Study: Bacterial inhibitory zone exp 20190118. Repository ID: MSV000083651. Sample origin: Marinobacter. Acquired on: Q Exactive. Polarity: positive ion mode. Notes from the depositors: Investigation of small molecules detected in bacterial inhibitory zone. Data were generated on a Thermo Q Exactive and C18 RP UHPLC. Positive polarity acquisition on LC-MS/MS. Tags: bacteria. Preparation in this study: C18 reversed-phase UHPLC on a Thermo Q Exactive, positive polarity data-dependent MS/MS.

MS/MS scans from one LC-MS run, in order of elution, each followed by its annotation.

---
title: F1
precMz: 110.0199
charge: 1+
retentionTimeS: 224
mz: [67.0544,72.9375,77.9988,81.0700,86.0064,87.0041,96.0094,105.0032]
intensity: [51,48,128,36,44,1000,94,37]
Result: No annotation.

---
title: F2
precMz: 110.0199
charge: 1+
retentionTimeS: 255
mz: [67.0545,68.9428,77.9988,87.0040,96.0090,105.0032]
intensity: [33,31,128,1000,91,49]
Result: Not annotated.

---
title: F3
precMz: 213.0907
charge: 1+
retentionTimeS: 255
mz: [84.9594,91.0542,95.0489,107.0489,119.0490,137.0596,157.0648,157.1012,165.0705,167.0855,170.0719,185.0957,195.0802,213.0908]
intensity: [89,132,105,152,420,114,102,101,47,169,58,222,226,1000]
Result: The ion is C14H13O2+.
Peak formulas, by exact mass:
- 91.0542 C7H7+
- 95.0489 C6H7O+
- 107.0489 C7H7O+
- 119.0490 C8H7O+ (loss of C6H6O)
- 137.0596 C8H9O2+ (loss of C6H4)
- 157.0648 C11H9O+ (loss of C3H4O)
- 157.1012 C12H13+ (loss of C2O2)
- 165.0705 C13H9+ (loss of CH4O2)
- 167.0855 C13H11+ (loss of CH2O2)
- 170.0719 C12H10O+•
- 185.0957 C13H13O+ (loss of CO)
- 195.0802 C14H11O+ (loss of H2O)
- 213.0908 C14H13O2+ (precursor)

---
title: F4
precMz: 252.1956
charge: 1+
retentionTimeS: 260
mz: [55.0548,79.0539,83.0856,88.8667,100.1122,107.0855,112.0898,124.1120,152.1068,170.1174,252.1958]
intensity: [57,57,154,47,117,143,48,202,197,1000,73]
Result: The ion is C15H26NO2+.
Peak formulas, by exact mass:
- 55.0548 C4H7+
- 79.0539 C6H7+
- 83.0856 C6H11+
- 100.1122 C6H14N+
- 107.0855 C8H11+
- 124.1120 C8H14N+
- 152.1068 C9H14NO+
- 170.1174 C9H16NO2+ (loss of C6H10)
- 252.1958 C15H26NO2+ (precursor)

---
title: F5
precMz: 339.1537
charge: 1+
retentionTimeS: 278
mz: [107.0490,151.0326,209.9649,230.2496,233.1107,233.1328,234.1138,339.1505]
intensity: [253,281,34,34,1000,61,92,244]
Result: Likely formula C20H22N2OS ([M+H]+, ion C20H23N2OS+).
Peak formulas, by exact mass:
- 107.0490 C7H7O+
- 151.0326 C7H7N2S+
- 233.1107 C13H17N2S+
- 233.1328 C18H17+
- 339.1505 C20H23N2OS+ (precursor)
